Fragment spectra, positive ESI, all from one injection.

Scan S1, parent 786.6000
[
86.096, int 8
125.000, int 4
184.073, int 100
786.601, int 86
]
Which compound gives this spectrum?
Ion formula C44H85NO8P+; adduct and structure open. Class: Glycerophospholipids. Confidence 1.00.
Assigned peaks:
- 86.096 C5H12N+
- 184.073 C5H15NO4P+
- 786.601 C44H85NO8P+ (precursor)

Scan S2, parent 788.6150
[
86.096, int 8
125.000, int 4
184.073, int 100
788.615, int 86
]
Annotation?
[M+H]+ of PC 36:1, C44H86NO8P (rule-based lipid annotation).
Assigned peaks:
- 86.096 C5H12N+
- 125.000 C2H6O4P+
- 184.073 C5H15NO4P+
- 788.615 C44H87NO8P+ (precursor)

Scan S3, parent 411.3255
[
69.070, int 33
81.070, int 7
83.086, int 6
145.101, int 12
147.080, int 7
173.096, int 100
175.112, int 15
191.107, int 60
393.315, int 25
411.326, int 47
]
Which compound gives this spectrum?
Ion formula C28H43O2+; adduct and structure open. Confidence 1.00.
Assigned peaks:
- 69.070 C5H9+
- 81.070 C6H9+
- 83.086 C6H11+
- 145.101 C11H13+
- 147.080 C10H11O+
- 173.096 C12H13O+
- 175.112 C12H15O+
- 191.107 C12H15O2+
- 393.315 C28H41O+ (loss of H2O)
- 411.326 C28H43O2+ (precursor)

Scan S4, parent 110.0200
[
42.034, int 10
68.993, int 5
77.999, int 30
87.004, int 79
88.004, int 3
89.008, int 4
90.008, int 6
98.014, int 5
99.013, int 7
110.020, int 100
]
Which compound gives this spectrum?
No annotation.

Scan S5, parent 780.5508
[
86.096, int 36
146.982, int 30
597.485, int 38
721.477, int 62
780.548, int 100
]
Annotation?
Lipid PC 34:2 (C42H80NO8P, [M+Na]+); chains and positions are not fixed. Confidence 0.91.
Assigned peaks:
- 86.096 C5H12N+
- 146.982 C2H5NaO4P+
- 721.477 C39H71NaO8P+ (loss of C3H9N)
- 780.548 C42H80NNaO8P+ (precursor)

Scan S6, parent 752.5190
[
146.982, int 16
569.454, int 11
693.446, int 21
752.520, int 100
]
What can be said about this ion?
Likely formula C40H76NO8P ([M+Na]+, ion C40H76NNaO8P+). Confidence 0.96.
Assigned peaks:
- 146.982 C2H5NaO4P+
- 693.446 C37H67NaO8P+ (loss of C3H9N)
- 752.520 C40H76NNaO8P+ (precursor)

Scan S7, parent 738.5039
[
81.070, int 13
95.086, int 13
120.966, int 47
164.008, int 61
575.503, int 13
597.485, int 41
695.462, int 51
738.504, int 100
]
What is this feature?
Likely formula C39H74NO8P ([M+Na]+, ion C39H74NNaO8P+). Confidence 0.97.
Assigned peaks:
- 81.070 C6H9+
- 95.086 C7H11+
- 164.008 C2H8NNaO4P+
- 575.503 C37H67O4+
- 597.485 C37H66NaO4+
- 695.462 C37H69NaO8P+ (loss of C2H5N)
- 738.504 C39H74NNaO8P+ (precursor)

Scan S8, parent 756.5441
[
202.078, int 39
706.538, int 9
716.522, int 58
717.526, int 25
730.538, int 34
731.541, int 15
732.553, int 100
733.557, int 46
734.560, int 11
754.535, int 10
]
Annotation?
No confident match or formula.

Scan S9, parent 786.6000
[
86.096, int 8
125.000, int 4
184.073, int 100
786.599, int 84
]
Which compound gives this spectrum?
Ion formula C44H85NO8P+; adduct and structure open. Confidence 1.00.
Assigned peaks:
- 86.096 C5H12N+
- 184.073 C5H15NO4P+
- 786.599 C44H85NO8P+ (precursor)

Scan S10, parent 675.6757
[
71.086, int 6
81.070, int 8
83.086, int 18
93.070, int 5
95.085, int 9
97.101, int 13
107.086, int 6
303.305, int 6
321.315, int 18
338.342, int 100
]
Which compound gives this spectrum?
Ion formula C44H87N2O2+; adduct and structure open. Class: Fatty Acyls. Confidence 0.99.
Assigned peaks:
- 71.086 C5H11+
- 81.070 C6H9+
- 83.086 C6H11+
- 93.070 C7H9+
- 95.085 C7H11+
- 97.101 C7H13+
- 107.086 C8H11+
- 303.305 C22H39+
- 321.315 C22H41O+
- 338.342 C22H44NO+

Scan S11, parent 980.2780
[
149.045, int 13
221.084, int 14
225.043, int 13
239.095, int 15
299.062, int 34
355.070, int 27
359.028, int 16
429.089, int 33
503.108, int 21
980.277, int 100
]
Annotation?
No confident match or formula.

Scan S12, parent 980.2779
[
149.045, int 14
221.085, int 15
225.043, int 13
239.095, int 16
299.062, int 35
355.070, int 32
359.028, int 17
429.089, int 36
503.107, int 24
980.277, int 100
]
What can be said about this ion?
Unassigned.
